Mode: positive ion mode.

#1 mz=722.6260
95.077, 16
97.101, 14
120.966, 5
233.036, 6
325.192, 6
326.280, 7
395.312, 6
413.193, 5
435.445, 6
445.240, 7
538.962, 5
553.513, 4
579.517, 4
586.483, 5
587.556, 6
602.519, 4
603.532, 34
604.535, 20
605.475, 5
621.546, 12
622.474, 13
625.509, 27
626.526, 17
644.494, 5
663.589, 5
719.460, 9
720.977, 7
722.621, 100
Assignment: Ion formula C42H85NNaO6+; adduct and structure open. Another ion of the same compound would help confirm this. Confidence 0.96. tR 11.6 min.

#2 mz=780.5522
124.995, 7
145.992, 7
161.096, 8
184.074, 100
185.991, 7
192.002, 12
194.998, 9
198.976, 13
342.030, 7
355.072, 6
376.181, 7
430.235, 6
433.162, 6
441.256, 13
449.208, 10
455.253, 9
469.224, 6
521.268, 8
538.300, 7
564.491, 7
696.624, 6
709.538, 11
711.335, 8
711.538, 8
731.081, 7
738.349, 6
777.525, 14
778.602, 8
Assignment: PC 36:5, C44H78NO8P, [M+H]+; phosphatidylcholine by its class-specific fragments. tR 12.1 min.

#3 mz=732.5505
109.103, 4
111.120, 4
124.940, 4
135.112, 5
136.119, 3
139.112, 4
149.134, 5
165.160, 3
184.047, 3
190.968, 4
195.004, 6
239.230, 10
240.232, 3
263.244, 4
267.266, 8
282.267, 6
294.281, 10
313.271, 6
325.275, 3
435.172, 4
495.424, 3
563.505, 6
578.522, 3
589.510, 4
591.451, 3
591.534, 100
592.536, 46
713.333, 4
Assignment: Assigned ions: 591.534 C38H71O4+, 563.505 C36H67O4+, 313.271 C19H37O3+, 195.004 C5H8O6P+. Fragments are those of a phosphatidylethanolamine. Mass fits PE 35:1, C40H78NO8P, as [M+H]+. tR 12.2 min.

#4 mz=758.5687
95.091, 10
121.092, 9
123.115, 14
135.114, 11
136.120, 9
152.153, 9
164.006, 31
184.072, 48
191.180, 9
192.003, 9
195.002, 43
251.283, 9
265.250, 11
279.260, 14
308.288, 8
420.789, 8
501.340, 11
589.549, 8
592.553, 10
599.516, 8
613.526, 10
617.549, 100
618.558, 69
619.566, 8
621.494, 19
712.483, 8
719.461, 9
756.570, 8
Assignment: Peaks explained: 619.566 C40H75O4+, 618.558 C36H77NO4P+, 617.549 C40H73O4+, 265.250 C18H33O+, 191.180 C14H23+, 184.072 C5H15NO4P+. Ion formula C42H81NO8P+; adduct and structure open. Class: Glycerophospholipids. Confidence 0.98. tR 12.2 min.

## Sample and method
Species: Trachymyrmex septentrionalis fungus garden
Mass spectrometer: maXis
Preparation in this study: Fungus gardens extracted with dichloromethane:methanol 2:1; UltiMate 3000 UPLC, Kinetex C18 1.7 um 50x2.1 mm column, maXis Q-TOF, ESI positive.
Extract: dichloromethane-methanol 2:1
Latitude and longitude as deposited: 34.92 N, 79.35 W
Method: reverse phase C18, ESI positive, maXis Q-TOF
Material: fungus garden
Project: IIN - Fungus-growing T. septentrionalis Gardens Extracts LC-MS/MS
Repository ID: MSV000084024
